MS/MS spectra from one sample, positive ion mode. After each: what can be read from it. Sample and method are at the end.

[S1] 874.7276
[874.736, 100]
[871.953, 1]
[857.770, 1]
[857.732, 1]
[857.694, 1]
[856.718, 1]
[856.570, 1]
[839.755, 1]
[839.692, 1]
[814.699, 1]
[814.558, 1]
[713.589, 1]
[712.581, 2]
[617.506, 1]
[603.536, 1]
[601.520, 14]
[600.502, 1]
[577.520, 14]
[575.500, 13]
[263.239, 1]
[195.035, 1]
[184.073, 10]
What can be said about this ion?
Lipid: PC 42:0 (C50H100NO8P, [M+H]+). It comes off at 9.2 min.
Fragment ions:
- 184.073 C5H15NO4P+
- 263.239 C18H31O+
- 577.520 C37H69O4+
- 712.581 C38H83NO8P+ (loss of C12H18)
- 839.692 C50H96O7P+ (loss of H2O + NH3)
- 856.718 C50H99NO7P+ (loss of H2O)
- 874.736 precursor

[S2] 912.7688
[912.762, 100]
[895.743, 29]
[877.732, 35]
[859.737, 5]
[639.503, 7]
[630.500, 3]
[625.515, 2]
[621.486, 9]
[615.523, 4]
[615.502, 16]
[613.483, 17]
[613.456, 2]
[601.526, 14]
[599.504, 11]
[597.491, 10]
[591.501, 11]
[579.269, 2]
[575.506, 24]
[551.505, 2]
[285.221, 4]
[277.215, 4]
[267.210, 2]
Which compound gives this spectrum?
Composition C57H102NO7+; not identified further. It comes off at 9.3 min.
Fragment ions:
- 267.210 C20H27+
- 277.215 C18H29O2+
- 285.221 C20H29O+
- 551.505 C35H67O4+
- 575.506 C37H67O4+
- 591.501 C37H67O5+
- 597.491 C39H65O4+
- 599.504 C39H67O4+
- 613.483 C39H65O5+
- 615.502 C39H67O5+
- 639.503 C41H67O5+
- 859.737 C54H99O7+ (loss of C3H3N)
- 877.732 C57H97O6+ (loss of H2O + NH3)
- 895.743 C57H99O7+ (loss of NH3)
- 912.762 precursor

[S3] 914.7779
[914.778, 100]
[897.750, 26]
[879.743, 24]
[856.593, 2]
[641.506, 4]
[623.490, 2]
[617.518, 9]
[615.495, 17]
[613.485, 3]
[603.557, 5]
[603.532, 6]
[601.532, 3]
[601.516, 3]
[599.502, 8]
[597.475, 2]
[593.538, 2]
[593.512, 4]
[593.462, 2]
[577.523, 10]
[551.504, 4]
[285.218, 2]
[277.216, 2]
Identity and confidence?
Composition C57H104NO7+; not identified further. It comes off at 9.5 min.
Fragment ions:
- 277.216 C18H29O2+
- 551.504 C35H67O4+
- 593.512 C37H69O5+
- 597.475 C35H65O7+
- 599.502 C39H67O4+
- 601.516 C39H69O4+
- 603.532 C39H71O4+
- 603.557 C36H75O6+
- 613.485 C39H65O5+
- 615.495 C39H67O5+
- 617.518 C39H69O5+
- 623.490 C37H67O7+
- 641.506 C40H67NO5+•
- 879.743 C57H99O6+ (loss of H2O + NH3)
- 897.750 C57H101O7+ (loss of NH3)
- 914.778 precursor

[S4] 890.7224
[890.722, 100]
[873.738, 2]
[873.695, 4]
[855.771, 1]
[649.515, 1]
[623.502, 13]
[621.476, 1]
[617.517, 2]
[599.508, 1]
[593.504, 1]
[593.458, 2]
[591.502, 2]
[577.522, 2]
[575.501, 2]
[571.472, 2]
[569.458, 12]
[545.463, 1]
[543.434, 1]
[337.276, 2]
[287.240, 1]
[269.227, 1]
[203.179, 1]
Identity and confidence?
triacylglycerol; TG 54:9; C57H92O6; [M+NH4]+. Only the total of carbons and double bonds is known. It comes off at 9.7 min.
Fragment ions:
- 203.179 C15H23+
- 269.227 C20H29+
- 337.276 C21H37O3+
- 569.458 C37H61O4+
- 571.472 C37H63O4+
- 575.501 C37H67O4+
- 577.522 C37H69O4+
- 593.458 C39H61O4+
- 623.502 C41H67O4+
- 649.515 C43H69O4+
- 873.695 C57H93O6+ (loss of NH3)
- 890.722 precursor

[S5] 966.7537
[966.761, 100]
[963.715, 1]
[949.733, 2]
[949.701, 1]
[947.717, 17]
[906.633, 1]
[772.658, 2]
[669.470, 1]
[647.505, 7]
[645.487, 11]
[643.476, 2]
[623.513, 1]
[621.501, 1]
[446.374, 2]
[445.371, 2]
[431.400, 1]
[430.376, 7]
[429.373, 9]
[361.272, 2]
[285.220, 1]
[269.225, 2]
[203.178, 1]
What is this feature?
Level 3: TG 60:13 | C63H96O6 | [M+NH4]+. It comes off at 9.8 min.
Fragment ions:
- 203.178 C15H23+
- 269.225 C20H29+
- 361.272 C23H37O3+
- 429.373 C29H49O2+
- 446.374 C29H50O3+•
- 643.476 C43H63O4+
- 645.487 C43H65O4+
- 647.505 C43H67O4+
- 949.733 C63H97O6+ (loss of NH3)
- 966.761 precursor

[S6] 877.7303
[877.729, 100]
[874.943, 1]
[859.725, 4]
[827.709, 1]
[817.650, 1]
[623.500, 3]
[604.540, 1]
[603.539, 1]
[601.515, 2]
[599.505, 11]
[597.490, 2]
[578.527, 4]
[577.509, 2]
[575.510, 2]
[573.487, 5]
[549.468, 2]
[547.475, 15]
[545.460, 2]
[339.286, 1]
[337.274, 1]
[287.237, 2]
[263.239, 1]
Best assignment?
Tentative composition C57H97O6+. It comes off at 9.9 min.
Fragment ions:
- 287.237 C20H31O+
- 337.274 C21H37O3+
- 545.460 C35H61O4+
- 547.475 C35H63O4+
- 549.468 C38H61O2+
- 573.487 C37H65O4+
- 597.490 C39H65O4+
- 599.505 C39H67O4+
- 603.539 C39H71O4+
- 623.500 C41H67O4+
- 827.709 C53H95O6+ (loss of C4H2)
- 877.729 precursor

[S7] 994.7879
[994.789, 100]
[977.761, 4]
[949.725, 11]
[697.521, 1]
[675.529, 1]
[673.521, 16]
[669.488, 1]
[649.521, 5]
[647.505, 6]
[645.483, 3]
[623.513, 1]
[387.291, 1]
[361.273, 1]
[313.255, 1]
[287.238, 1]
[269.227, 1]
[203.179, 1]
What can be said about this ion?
Level 3: TG 62:13 | C65H100O6 | [M+NH4]+. It comes off at 9.9 min.
Fragment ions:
- 203.179 C15H23+
- 269.227 C20H29+
- 287.238 C20H31O+
- 387.291 C25H39O3+
- 647.505 C43H67O4+
- 649.521 C43H69O4+
- 669.488 C45H65O4+
- 673.521 C45H69O4+
- 697.521 C47H69O4+
- 949.725 C63H97O6+ (loss of C2H7N)
- 977.761 C65H101O6+ (loss of NH3)
- 994.789 precursor

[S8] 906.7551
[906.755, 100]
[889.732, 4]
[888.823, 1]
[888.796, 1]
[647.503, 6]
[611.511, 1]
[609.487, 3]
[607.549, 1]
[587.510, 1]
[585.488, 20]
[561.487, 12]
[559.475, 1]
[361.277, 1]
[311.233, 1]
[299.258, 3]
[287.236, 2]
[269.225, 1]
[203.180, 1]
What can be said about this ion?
triacylglycerol; TG 55:8; C58H96O6; [M+NH4]+. It comes off at 10.0 min.
Fragment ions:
- 203.180 C15H23+
- 287.236 C20H31O+
- 299.258 C18H35O3+
- 561.487 C36H65O4+
- 585.488 C38H65O4+
- 609.487 C40H65O4+
- 647.503 C43H67O4+
- 889.732 C58H97O6+ (loss of NH3)
- 906.755 precursor

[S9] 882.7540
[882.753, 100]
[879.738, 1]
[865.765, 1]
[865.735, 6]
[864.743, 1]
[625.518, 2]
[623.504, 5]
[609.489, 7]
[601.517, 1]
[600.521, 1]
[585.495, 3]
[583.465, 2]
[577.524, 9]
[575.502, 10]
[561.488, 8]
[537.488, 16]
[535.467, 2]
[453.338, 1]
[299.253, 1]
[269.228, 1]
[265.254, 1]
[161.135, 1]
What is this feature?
Composition C56H100NO6+; not identified further. Class: Glycerolipids. It comes off at 10.1 min.
Fragment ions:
- 265.254 C18H33O+
- 269.228 C20H29+
- 453.338 C30H45O3+
- 537.488 C34H65O4+
- 561.488 C36H65O4+
- 575.502 C37H67O4+
- 577.524 C40H67NO+•
- 600.521 C35H70NO6+
- 601.517 C39H69O4+
- 609.489 C40H65O4+
- 623.504 C41H67O4+
- 625.518 C41H69O4+
- 864.743 C56H98NO5+ (loss of H2O)
- 882.753 precursor

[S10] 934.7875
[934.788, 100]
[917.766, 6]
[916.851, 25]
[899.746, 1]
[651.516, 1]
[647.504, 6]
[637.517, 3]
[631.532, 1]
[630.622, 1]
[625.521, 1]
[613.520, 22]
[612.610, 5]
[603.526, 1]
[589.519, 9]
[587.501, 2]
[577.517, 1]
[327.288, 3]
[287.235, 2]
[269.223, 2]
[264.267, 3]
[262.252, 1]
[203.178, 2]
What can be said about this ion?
[M+NH4]+ of TG 57:8, C60H100O6 (rule-based lipid annotation). Only the total of carbons and double bonds is known. It comes off at 10.2 min.
Fragment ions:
- 262.252 C18H32N+
- 327.288 C20H39O3+
- 577.517 C37H69O4+
- 587.501 C38H67O4+
- 589.519 C38H69O4+
- 612.610 C42H78NO+
- 613.520 C40H69O4+
- 625.521 C41H69O4+
- 630.622 C42H80NO2+
- 631.532 C40H71O5+
- 637.517 C42H69O4+
- 647.504 C43H67O4+
- 899.746 C60H99O5+ (loss of H2O + NH3)
- 917.766 C60H101O6+ (loss of NH3)
- 934.788 precursor

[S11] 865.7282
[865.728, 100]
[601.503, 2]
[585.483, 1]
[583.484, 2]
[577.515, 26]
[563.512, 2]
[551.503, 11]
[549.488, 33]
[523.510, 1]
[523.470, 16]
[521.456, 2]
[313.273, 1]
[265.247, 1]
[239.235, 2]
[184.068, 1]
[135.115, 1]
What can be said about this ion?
Tentative composition C54H98NaO6+. It comes off at 10.3 min.
Fragment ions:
- 577.515 C35H70NaO4+
- 865.728 precursor

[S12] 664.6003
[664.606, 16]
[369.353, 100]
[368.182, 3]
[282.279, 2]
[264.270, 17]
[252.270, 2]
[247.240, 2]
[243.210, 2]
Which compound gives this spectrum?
Lipid: CE 18:3 (C45H74O2, [M+NH4]+). It comes off at 10.5 min.
Fragment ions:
- 264.270 C18H34N+
- 369.353 C27H45+
- 664.606 precursor

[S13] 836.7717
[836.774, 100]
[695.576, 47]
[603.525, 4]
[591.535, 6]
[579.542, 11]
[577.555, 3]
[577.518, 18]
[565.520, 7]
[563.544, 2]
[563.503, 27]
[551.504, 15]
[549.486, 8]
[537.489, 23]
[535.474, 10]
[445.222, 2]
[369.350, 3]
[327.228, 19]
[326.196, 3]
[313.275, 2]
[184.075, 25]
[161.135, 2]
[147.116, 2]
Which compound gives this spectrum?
Precursor ion composition C52H102NO6+; no structure assigned. It comes off at 10.5 min.
Fragment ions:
- 184.075 C12H10NO+
- 326.196 C17H28NO5+
- 369.350 C27H45+
- 535.474 C34H63O4+
- 537.489 C34H65O4+
- 549.486 C35H65O4+
- 551.504 C35H67O4+
- 563.503 C36H67O4+
- 565.520 C36H69O4+
- 577.518 C37H69O4+
- 577.555 C38H73O3+
- 591.535 C38H71O4+
- 836.774 precursor

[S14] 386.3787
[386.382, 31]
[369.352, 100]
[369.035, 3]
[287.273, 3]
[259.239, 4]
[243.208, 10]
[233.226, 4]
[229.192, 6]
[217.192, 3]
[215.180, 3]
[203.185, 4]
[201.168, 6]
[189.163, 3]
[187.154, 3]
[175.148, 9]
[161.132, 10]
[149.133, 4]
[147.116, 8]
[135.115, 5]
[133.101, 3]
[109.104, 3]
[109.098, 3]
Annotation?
Composition C27H48N+; not identified further. Class: Steroids and steroid derivatives. It comes off at 10.6 min.
Fragment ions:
- 147.116 C11H15+
- 161.132 C12H17+
- 175.148 C13H19+
- 233.226 C17H29+ (loss of C10H19N)
- 369.352 C27H45+ (loss of NH3)
- 386.382 precursor

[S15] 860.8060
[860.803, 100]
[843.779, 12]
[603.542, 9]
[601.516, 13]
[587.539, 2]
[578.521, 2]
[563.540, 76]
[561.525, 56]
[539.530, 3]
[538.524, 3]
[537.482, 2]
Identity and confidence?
Ion C55H106NO5+, likely [M+NH4]+ of C55H102O5; structure open. It comes off at 10.7 min.
Fragment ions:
- 561.525 C37H69O3+
- 563.540 C37H71O3+
- 843.779 C55H103O5+ (loss of NH3)
- 860.803 precursor

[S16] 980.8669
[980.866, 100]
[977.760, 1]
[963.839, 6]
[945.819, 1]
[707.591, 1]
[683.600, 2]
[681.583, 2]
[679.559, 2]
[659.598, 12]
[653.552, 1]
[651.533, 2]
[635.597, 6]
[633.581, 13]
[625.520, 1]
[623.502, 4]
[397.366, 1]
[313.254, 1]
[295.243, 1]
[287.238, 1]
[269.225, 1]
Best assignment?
Level 3: TG 60:6 | C63H110O6 | [M+NH4]+. Sum composition; the individual chains are not resolved. It comes off at 10.9 min.
Fragment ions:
- 269.225 C20H29+
- 287.238 C20H31O+
- 295.243 C22H31+
- 313.254 C22H33O+
- 397.366 C25H49O3+
- 623.502 C41H67O4+
- 625.520 C41H69O4+
- 633.581 C41H77O4+
- 635.597 C41H79O4+
- 651.533 C43H71O4+
- 653.552 C43H73O4+
- 659.598 C43H79O4+
- 681.583 C45H77O4+
- 683.600 C45H79O4+
- 963.839 C63H111O6+ (loss of NH3)
- 980.866 precursor

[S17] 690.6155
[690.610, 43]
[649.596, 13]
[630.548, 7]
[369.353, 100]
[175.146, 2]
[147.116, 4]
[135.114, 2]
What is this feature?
[M+NH4]+ of CE 20:4, C47H76O2 (rule-based lipid annotation). It comes off at 11.0 min.
Fragment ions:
- 147.116 C11H15+
- 369.353 C27H45+
- 649.596 C45H77O2+ (loss of C2H3N)

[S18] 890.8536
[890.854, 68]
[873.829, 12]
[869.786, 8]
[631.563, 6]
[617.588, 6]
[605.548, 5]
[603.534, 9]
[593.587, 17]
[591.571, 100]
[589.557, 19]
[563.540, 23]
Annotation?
Tentative composition C57H112NO5+. It comes off at 11.1 min.
Fragment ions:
- 563.540 C37H71O3+
- 589.557 C39H73O3+
- 591.571 C39H75O3+
- 593.587 C39H77O3+
- 605.548 C39H73O4+
- 617.588 C41H77O3+
- 873.829 C57H109O5+ (loss of NH3)
- 890.854 precursor

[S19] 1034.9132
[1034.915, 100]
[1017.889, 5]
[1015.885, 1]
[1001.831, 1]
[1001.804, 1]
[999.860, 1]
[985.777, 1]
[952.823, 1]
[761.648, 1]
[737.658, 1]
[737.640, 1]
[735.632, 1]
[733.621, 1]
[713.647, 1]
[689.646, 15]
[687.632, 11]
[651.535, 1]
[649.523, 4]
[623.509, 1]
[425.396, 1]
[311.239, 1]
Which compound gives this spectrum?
Composition C67H120NO6+; not identified further. It comes off at 11.2 min.
Fragment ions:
- 311.239 C22H31O+
- 649.523 C43H69O4+
- 689.646 C45H85O4+
- 713.647 C47H85O4+
- 735.632 C49H83O4+
- 737.640 C49H85O4+
- 761.648 C51H85O4+
- 1017.889 C67H117O6+ (loss of NH3)
- 1034.915 precursor

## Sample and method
Source: Rattus norvegicus
Sample metadata: method: QTOF positive mode; material: plasma
Data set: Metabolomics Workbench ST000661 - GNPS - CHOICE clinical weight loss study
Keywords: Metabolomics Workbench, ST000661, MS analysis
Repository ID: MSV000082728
